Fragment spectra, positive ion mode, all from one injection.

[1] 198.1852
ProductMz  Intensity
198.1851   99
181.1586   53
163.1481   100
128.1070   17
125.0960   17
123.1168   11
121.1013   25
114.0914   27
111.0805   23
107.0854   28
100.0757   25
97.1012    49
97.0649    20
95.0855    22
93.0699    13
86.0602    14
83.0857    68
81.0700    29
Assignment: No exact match. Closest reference: 3-hydroxylauric acid, CCCCCCCCCC(O)CC(=O)O ([M+H-H2O]+ 199.1693), shifted by -0.9840 (+HN -O). That gives C12H24NO+. Most simply O replaced by NH (such as acid to amide), position undetermined. Retention 11.4 min.
Peak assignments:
- 81.0700 = C6H9+
- 83.0857 = C6H11+
- 86.0602 = C4H8NO+
- 93.0699 = C7H9+
- 95.0855 = C7H11+
- 97.0649 = C6H9O+
- 97.1012 = C7H13+
- 100.0757 = C5H10NO+
- 107.0854 = C8H11+
- 111.0805 = C7H11O+
- 114.0914 = C6H12NO+
- 121.1013 = C9H13+
- 123.1168 = C9H15+
- 125.0960 = C8H13O+
- 128.1070 = C7H14NO+
- 163.1481 = C12H19+
- 181.1586 = C12H21O+
- 198.1851 = C12H24NO+ precursor

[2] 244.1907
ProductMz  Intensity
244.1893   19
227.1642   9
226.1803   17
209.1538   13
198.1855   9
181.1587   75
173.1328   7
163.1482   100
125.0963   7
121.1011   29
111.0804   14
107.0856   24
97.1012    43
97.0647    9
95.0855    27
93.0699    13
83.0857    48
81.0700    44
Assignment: The ion is C13H26NO3+. Retention 11.4 min.
Peak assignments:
- 81.0700 = C6H9+
- 83.0857 = C6H11+
- 93.0699 = C7H9+
- 95.0855 = C7H11+
- 97.0647 = C6H9O+
- 97.1012 = C7H13+
- 107.0856 = C8H11+
- 111.0804 = C7H11O+
- 121.1011 = C9H13+
- 125.0963 = C8H13O+
- 163.1482 = C12H19+
- 173.1328 = C13H17+
- 181.1587 = C12H21O+
- 198.1855 = C12H24NO+
- 209.1538 = C13H21O2+
- 226.1803 = C13H24NO2+
- 227.1642 = C13H23O3+
- 244.1893 = C13H26NO3+ precursor

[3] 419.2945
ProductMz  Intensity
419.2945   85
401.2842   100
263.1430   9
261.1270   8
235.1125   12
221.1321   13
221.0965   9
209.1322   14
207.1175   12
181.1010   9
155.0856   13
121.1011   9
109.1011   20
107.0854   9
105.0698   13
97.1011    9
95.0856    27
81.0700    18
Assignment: The ion is C29H39O2+. Retention 11.4 min.
Peak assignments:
- 81.0700 = C6H9+
- 95.0856 = C7H11+
- 97.1011 = C7H13+
- 105.0698 = C8H9+
- 107.0854 = C8H11+
- 109.1011 = C8H13+
- 121.1011 = C9H13+
- 155.0856 = C12H11+
- 181.1010 = C14H13+
- 207.1175 = C16H15+
- 209.1322 = C16H17+
- 221.0965 = C16H13O+
- 221.1321 = C17H17+
- 235.1125 = C17H15O+
- 261.1270 = C19H17O+
- 263.1430 = C19H19O+
- 401.2842 = C29H37O+
- 419.2945 = C29H39O2+ precursor

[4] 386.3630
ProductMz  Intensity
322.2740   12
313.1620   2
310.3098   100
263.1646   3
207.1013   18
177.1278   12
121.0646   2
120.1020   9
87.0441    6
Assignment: C23H48NO3+; most likely C23H47NO3 as [M+H]+. No structure assigned. Likely class: Fatty Acyls. Retention 11.4 min.
Structure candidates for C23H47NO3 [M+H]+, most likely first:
- N-[2-(2-methoxyethoxy)ethyl]octadecanamide, CCCCCCCCCCCCCCCCCC(=O)NCCOCCOC, p=0.15
- something else, p=0.85
Peak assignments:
- 87.0441 = C4H7O2+
- 120.1020 = C5H14NO2+
- 177.1278 = C12H17O+
- 310.3098 = C20H40NO+

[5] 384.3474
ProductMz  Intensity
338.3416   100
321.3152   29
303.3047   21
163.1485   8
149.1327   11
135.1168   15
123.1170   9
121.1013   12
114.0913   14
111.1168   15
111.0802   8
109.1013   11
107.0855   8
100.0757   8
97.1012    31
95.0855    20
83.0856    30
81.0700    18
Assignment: C23H46NO3+; most likely C23H45NO3 as [M+H]+. No structure assigned. Retention 11.5 min.
Structure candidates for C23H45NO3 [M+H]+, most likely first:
- 23-amino-23-oxotricosanoic acid, NC(=O)CCCCCCCCCCCCCCCCCCCCCC(=O)O, p=0.14
- something else, p=0.86
Peak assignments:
- 81.0700 = C6H9+
- 83.0856 = C6H11+
- 95.0855 = C7H11+
- 97.1012 = C7H13+
- 100.0757 = C5H10NO+
- 107.0855 = C8H11+
- 109.1013 = C8H13+
- 111.0802 = C7H11O+
- 111.1168 = C8H15+
- 114.0913 = C6H12NO+
- 121.1013 = C9H13+
- 123.1170 = C9H15+
- 135.1168 = C10H15+
- 149.1327 = C11H17+
- 163.1485 = C12H19+
- 303.3047 = C22H39+
- 321.3152 = C22H41O+
- 338.3416 = C22H44NO+

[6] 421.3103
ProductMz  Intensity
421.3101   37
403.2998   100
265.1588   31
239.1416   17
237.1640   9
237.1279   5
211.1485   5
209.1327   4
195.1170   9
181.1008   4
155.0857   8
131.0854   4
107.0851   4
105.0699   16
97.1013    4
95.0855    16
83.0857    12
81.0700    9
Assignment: The ion is C29H41O2+. Retention 11.5 min.
Peak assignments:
- 81.0700 = C6H9+
- 83.0857 = C6H11+
- 95.0855 = C7H11+
- 105.0699 = C8H9+
- 107.0851 = C8H11+
- 155.0857 = C12H11+
- 195.1170 = C15H15+
- 211.1485 = C16H19+
- 237.1279 = C17H17O+
- 237.1640 = C18H21+
- 265.1588 = C19H21O+
- 403.2998 = C29H39O+
- 421.3101 = C29H41O2+ precursor

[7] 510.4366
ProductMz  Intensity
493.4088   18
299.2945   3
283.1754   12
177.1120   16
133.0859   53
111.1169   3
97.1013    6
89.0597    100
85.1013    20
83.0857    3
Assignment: C27H60NO7+; most likely C27H56O7 as [M+NH4]+. No structure assigned. Likely class: Organooxygen compounds. Retention 11.6 min.
Structure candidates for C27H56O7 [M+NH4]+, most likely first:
- CCCCCCCCCCCCCCCOCCOCCOCCOCCOCCOCCO, p=0.50
- something else, p=0.50
Peak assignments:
- 85.1013 = C6H13+
- 97.1013 = C7H13+
- 283.1754 = C12H27O7+
- 493.4088 = C27H57O7+

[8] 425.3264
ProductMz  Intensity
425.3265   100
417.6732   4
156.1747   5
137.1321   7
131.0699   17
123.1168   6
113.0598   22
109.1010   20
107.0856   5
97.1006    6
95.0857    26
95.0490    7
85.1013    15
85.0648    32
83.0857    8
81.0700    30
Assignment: The ion is C25H45O5+. Retention 11.7 min.
Peak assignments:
- 81.0700 = C6H9+
- 83.0857 = C6H11+
- 85.0648 = C5H9O+
- 85.1013 = C6H13+
- 95.0490 = C6H7O+
- 95.0857 = C7H11+
- 97.1006 = C7H13+
- 107.0856 = C8H11+
- 109.1010 = C8H13+
- 113.0598 = C6H9O2+
- 123.1168 = C9H15+
- 131.0699 = C6H11O3+
- 137.1321 = C10H17+
- 425.3265 = C25H45O5+ precursor

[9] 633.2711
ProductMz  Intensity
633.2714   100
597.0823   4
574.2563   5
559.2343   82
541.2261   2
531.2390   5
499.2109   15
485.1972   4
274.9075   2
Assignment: C37H37N4O6+; most likely C37H36N4O6 as [M+H]+. No structure assigned. Likely class: Tetrapyrroles and derivatives. Retention 11.7 min.
Peak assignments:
- 531.2390 = C33H31N4O3+
- 559.2343 = C34H31N4O4+
- 633.2714 = C37H37N4O6+ precursor

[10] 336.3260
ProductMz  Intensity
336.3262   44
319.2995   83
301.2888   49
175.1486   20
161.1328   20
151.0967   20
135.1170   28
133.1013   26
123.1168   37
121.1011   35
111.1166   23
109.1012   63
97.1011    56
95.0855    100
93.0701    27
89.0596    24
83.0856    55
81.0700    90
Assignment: C22H42NO+; most likely C22H41NO as [M+H]+. No structure assigned. Retention 11.8 min.
Peak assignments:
- 81.0700 = C6H9+
- 83.0856 = C6H11+
- 93.0701 = C7H9+
- 95.0855 = C7H11+
- 97.1011 = C7H13+
- 109.1012 = C8H13+
- 111.1166 = C8H15+
- 121.1011 = C9H13+
- 123.1168 = C9H15+
- 133.1013 = C10H13+
- 135.1170 = C10H15+
- 161.1328 = C12H17+
- 175.1486 = C13H19+
- 301.2888 = C22H37+
- 319.2995 = C22H39O+
- 336.3262 = C22H42NO+ precursor

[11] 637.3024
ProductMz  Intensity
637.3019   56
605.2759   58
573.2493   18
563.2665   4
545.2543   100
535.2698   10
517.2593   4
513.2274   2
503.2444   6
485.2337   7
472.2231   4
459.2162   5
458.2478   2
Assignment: C37H41N4O6+; most likely C37H40N4O6 as [M+H]+. No structure assigned. Likely class: Tetrapyrroles and derivatives. Retention 11.8 min.
Structure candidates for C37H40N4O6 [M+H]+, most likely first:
- C=Cc1c(C)c2cc3nc(c(CC(=O)OC)c4nc(cc5[nH]c(cc1[nH]2)c(C)c5CC)C(C)=C4C(=O)OC)C(=CCC(=O)OC)C3C, p=0.26
- C=Cc1c(C)c2cc3nc(c(CCC(=O)OC)c4nc(cc5[nH]c(cc1[nH]2)c(C)c5CC)C(C)=C4C(=O)OC)C(CCC(=O)O)=C3C, p=0.03
- something else, p=0.71
Peak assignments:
- 535.2698 = C33H35N4O3+
- 545.2543 = C34H33N4O3+
- 573.2493 = C35H33N4O4+
- 605.2759 = C36H37N4O5+
- 637.3019 = C37H41N4O6+ precursor

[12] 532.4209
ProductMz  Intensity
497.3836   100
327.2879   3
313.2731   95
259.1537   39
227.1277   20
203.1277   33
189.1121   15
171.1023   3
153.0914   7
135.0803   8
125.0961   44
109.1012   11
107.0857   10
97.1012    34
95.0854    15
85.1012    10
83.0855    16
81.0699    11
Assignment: C29H58NO7+; most likely C29H54O7 as [M+NH4]+. No structure assigned. Likely class: Glycerolipids. Retention 11.9 min.
Structure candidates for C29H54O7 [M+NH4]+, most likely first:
- CCCCCCCCCCCCCCCC(=O)OCC(CO)OC(=O)CCCCCCCC(=O)OC (in silico), p=0.05
- CCCCCCCCCCCCCCCC(=O)OC(CO)COC(=O)CCCCCCCC(=O)OC (in silico), p=0.05
- something else, p=0.90
Peak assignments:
- 81.0699 = C6H9+
- 83.0855 = C6H11+
- 85.1012 = C6H13+
- 95.0854 = C7H11+
- 97.1012 = C7H13+
- 107.0857 = C8H11+
- 109.1012 = C8H13+
- 125.0961 = C8H13O+
- 135.0803 = C9H11O+
- 153.0914 = C9H13O2+
- 189.1121 = C9H17O4+
- 203.1277 = C10H19O4+
- 227.1277 = C12H19O4+
- 259.1537 = C13H23O5+
- 313.2731 = C19H37O3+
- 497.3836 = C29H53O6+

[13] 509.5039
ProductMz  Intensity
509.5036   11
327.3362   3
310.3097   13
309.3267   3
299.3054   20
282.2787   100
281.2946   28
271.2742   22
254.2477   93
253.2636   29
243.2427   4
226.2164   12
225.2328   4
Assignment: C32H65N2O2+; most likely C32H64N2O2 as [M+H]+. No structure assigned. Likely class: Fatty Acyls. Retention 12.0 min.
Structure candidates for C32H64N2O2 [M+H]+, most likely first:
- N-[2-(tetradecanoylamino)ethyl]hexadecanamide, CCCCCCCCCCCCCCCC(=O)NCCNC(=O)CCCCCCCCCCCCC, p=0.50
- something else, p=0.50
Peak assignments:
- 226.2164 = C14H28NO+
- 253.2636 = C16H33N2+
- 254.2477 = C16H32NO+
- 271.2742 = C16H35N2O+
- 281.2946 = C18H37N2+
- 282.2787 = C18H36NO+
- 299.3054 = C18H39N2O+
- 310.3097 = C20H40NO+
- 509.5036 = C32H65N2O2+ precursor

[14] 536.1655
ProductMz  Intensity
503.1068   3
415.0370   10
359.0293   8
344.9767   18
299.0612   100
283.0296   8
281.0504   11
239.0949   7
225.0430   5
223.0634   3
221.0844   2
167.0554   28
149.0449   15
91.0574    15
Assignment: No confident match or formula. Retention 12.0 min.

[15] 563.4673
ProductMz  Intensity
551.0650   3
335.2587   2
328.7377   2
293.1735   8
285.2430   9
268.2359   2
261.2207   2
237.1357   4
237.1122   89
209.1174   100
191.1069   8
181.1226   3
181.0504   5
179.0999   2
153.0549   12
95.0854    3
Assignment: The ion is C35H63O5+. Retention 12.1 min.
Peak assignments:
- 153.0549 = C8H9O3+
- 181.0504 = C9H9O4+
- 191.1069 = C12H15O2+
- 209.1174 = C12H17O3+
- 237.1122 = C13H17O4+
- 285.2430 = C17H33O3+
- 293.1735 = C17H25O4+

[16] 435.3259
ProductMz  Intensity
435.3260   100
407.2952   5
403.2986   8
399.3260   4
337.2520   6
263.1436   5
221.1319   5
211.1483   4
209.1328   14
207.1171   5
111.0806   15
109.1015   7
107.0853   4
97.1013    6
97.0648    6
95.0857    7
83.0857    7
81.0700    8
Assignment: The ion is C30H43O2+. Retention 12.1 min.
Peak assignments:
- 81.0700 = C6H9+
- 83.0857 = C6H11+
- 95.0857 = C7H11+
- 97.0648 = C6H9O+
- 97.1013 = C7H13+
- 107.0853 = C8H11+
- 109.1015 = C8H13+
- 111.0806 = C7H11O+
- 207.1171 = C16H15+
- 209.1328 = C16H17+
- 211.1483 = C16H19+
- 221.1319 = C17H17+
- 263.1436 = C19H19O+
- 337.2520 = C24H33O+
- 403.2986 = C29H39O+
- 407.2952 = C28H39O2+
- 435.3260 = C30H43O2+ precursor

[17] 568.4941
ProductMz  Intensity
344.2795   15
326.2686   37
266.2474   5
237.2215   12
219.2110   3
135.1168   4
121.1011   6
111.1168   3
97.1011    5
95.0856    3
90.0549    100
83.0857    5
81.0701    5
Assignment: The ion is C34H66NO5+. Likely class: Carboxylic acids and derivatives. Retention 12.2 min.
Peak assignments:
- 81.0701 = C6H9+
- 83.0857 = C6H11+
- 90.0549 = C3H8NO2+
- 97.1011 = C7H13+
- 121.1011 = C9H13+
- 237.2215 = C16H29O+
- 266.2474 = C17H32NO+
- 326.2686 = C19H36NO3+
- 344.2795 = C19H38NO4+

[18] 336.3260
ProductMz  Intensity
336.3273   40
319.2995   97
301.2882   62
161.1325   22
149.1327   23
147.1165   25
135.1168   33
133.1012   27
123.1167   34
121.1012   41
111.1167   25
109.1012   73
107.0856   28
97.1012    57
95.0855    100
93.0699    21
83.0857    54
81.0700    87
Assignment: C22H42NO+; most likely C22H41NO as [M+H]+. No structure assigned. Retention 12.2 min.
Peak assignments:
- 81.0700 = C6H9+
- 83.0857 = C6H11+
- 93.0699 = C7H9+
- 95.0855 = C7H11+
- 97.1012 = C7H13+
- 107.0856 = C8H11+
- 109.1012 = C8H13+
- 111.1167 = C8H15+
- 121.1012 = C9H13+
- 123.1167 = C9H15+
- 133.1012 = C10H13+
- 135.1168 = C10H15+
- 147.1165 = C11H15+
- 149.1327 = C11H17+
- 161.1325 = C12H17+
- 301.2882 = C22H37+
- 319.2995 = C22H39O+
- 336.3273 = C22H42NO+ precursor

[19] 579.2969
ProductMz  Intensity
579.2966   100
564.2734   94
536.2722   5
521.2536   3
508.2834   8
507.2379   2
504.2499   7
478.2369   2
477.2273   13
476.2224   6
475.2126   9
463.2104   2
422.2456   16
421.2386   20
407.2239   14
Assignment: C35H39N4O4+; most likely C35H38N4O4 as [M+H]+. No structure assigned. Likely class: Tetrapyrroles and derivatives. Retention 12.3 min.
Structure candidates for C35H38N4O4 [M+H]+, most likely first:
- CCC1=C(C)C2=NC1=CC1=C(C)C3=C(O)CC(=C4NC(=C(C)C5=NC(=C2)C(C(C)=O)=C5C)C(C)C4CCC(=O)OC)C3=N1, p=0.13
- CCC(O)=C1C2=NC(=C1C)C=C1NC(=C3CC(=O)C4=C(C)C(=CC5=NC(=C2)C(C)=C5CC)N=C34)C(CCC(=O)OC)C1C, p=0.06
- something else, p=0.81
Peak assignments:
- 407.2239 = C27H27N4+
- 475.2126 = C30H27N4O2+
- 476.2224 = C32H30NO3+
- 477.2273 = C30H29N4O2+
- 564.2734 = C34H36N4O4+•
- 579.2966 = C35H39N4O4+ precursor

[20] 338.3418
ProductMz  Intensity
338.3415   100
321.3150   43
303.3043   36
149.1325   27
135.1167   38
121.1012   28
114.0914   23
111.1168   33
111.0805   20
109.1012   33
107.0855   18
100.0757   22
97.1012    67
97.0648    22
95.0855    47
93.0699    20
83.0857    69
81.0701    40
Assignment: The ion is C22H44NO+. May be an in-source fragment. Retention 12.4 min.
Peak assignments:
- 81.0701 = C6H9+
- 83.0857 = C6H11+
- 93.0699 = C7H9+
- 95.0855 = C7H11+
- 97.0648 = C6H9O+
- 97.1012 = C7H13+
- 100.0757 = C5H10NO+
- 107.0855 = C8H11+
- 109.1012 = C8H13+
- 111.0805 = C7H11O+
- 111.1168 = C8H15+
- 114.0914 = C6H12NO+
- 121.1012 = C9H13+
- 135.1167 = C10H15+
- 149.1325 = C11H17+
- 303.3043 = C22H39+
- 321.3150 = C22H41O+
- 338.3415 = C22H44NO+ precursor

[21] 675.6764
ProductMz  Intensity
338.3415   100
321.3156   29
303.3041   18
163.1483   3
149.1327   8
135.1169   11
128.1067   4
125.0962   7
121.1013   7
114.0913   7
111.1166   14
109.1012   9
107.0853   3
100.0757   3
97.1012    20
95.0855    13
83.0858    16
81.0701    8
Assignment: The ion is C44H87N2O2+. Likely class: Fatty Acyls. Retention 12.4 min.
Peak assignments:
- 81.0701 = C6H9+
- 83.0858 = C6H11+
- 95.0855 = C7H11+
- 97.1012 = C7H13+
- 109.1012 = C8H13+
- 111.1166 = C8H15+
- 114.0913 = C6H12NO+
- 121.1013 = C9H13+
- 125.0962 = C8H13O+
- 135.1169 = C10H15+
- 149.1327 = C11H17+
- 303.3041 = C22H39+
- 321.3156 = C22H41O+
- 338.3415 = C22H44NO+

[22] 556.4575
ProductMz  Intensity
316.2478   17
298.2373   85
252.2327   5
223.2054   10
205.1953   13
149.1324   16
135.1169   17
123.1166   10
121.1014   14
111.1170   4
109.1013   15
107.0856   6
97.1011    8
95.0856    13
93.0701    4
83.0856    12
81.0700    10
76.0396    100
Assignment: The ion is C32H62NO6+. Likely class: Carboxylic acids and derivatives. Retention 12.6 min.
Peak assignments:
- 76.0396 = C2H6NO2+
- 81.0700 = C6H9+
- 83.0856 = C6H11+
- 93.0701 = C7H9+
- 95.0856 = C7H11+
- 97.1011 = C7H13+
- 107.0856 = C8H11+
- 109.1013 = C8H13+
- 121.1014 = C9H13+
- 123.1166 = C9H15+
- 135.1169 = C10H15+
- 149.1324 = C11H17+
- 205.1953 = C15H25+
- 223.2054 = C15H27O+
- 252.2327 = C16H30NO+
- 298.2373 = C17H32NO3+
- 316.2478 = C17H34NO4+

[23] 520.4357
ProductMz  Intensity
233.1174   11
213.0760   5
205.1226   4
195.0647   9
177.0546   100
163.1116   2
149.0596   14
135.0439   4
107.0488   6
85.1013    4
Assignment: C32H58NO4+; most likely C32H54O4 as [M+NH4]+. No structure assigned. Retention 12.7 min.
Peak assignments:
- 107.0488 = C7H7O+
- 149.0596 = C9H9O2+
- 177.0546 = C10H9O3+
- 195.0647 = C10H11O4+
- 205.1226 = C13H17O2+
- 233.1174 = C14H17O3+

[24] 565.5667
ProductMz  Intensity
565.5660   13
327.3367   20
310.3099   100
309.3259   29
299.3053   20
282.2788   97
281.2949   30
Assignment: The ion is C36H73N2O2+. Likely class: Fatty Acyls. Retention 12.7 min.
Peak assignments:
- 281.2949 = C18H37N2+
- 282.2788 = C18H36NO+
- 299.3053 = C18H39N2O+
- 309.3259 = C20H41N2+
- 310.3099 = C20H40NO+
- 327.3367 = C20H43N2O+
- 565.5660 = C36H73N2O2+ precursor

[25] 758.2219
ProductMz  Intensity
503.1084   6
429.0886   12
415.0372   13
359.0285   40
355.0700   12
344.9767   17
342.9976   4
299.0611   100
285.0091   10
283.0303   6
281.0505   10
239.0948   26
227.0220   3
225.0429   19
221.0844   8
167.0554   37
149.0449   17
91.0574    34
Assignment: Unknown. Retention 12.8 min.

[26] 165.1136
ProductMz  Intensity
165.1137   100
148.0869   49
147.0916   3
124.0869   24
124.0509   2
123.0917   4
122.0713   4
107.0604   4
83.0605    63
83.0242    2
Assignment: The ion is C8H13N4+. Retention 12.9 min.
Peak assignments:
- 83.0605 = C4H7N2+
- 107.0604 = C6H7N2+
- 122.0713 = C6H8N3+
- 123.0917 = C7H11N2+
- 124.0869 = C6H10N3+
- 148.0869 = C8H10N3+
- 165.1137 = C8H13N4+ precursor

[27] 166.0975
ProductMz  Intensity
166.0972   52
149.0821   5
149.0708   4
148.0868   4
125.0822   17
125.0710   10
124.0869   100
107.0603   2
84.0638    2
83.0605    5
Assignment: C8H12N3O+; most likely C8H11N3O as [M+H]+. No structure assigned. Retention 13.0 min.
Structure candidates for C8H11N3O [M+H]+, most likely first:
- N-(2,5-dimethylpyrimidin-4-yl)acetamide, CC(=O)Nc1nc(C)ncc1C (in silico), p=0.09
- CC(=O)Nc1cnc(C)nc1C (in silico), p=0.04
- CC(=O)Nc1nc(C)cnc1C (in silico), p=0.04
- something else, p=0.83
Peak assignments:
- 83.0605 = C4H7N2+
- 124.0869 = C6H10N3+
- 125.0710 = C6H9N2O+
- 166.0972 = C8H12N3O+ precursor

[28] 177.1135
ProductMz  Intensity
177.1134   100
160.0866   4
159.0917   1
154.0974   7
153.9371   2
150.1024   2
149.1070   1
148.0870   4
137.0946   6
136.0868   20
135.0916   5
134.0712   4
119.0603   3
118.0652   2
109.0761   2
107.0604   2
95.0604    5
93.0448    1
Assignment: The ion is C9H13N4+. Retention 13.1 min.
Peak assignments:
- 93.0448 = C5H5N2+
- 95.0604 = C5H7N2+
- 107.0604 = C6H7N2+
- 109.0761 = C6H9N2+
- 118.0652 = C8H8N+
- 119.0603 = C7H7N2+
- 134.0712 = C7H8N3+
- 135.0916 = C8H11N2+
- 136.0868 = C7H10N3+
- 137.0946 = C7H11N3+•
- 148.0870 = C8H10N3+
- 150.1024 = C8H12N3+
- 160.0866 = C9H10N3+
- 177.1134 = C9H13N4+ precursor

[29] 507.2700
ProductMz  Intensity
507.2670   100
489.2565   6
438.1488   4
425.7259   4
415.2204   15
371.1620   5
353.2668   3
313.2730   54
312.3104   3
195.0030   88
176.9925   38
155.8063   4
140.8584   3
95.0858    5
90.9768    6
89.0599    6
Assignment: Lipid LPG 16:0 (C22H45O9P, [M+Na]+); chains and positions are not fixed. Retention 13.1 min.
Peak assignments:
- 89.0599 = C4H9O2+
- 95.0858 = C7H11+
- 176.9925 = C3H7NaO5P+
- 195.0030 = C3H9NaO6P+
- 313.2730 = C19H37O3+
- 415.2204 = C19H37NaO6P+
- 507.2670 = C22H45NaO9P+ precursor

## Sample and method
Source given for the study: environmental samples
Mass spectrometer: Q Exactive
Study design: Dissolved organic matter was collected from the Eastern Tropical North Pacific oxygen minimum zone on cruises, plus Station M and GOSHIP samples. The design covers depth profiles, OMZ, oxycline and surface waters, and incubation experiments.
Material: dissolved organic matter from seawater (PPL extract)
Extract: solid phase extraction (PPL), methanol
Method: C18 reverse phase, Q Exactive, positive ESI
Study: Lab ETNP 2017 and 2018
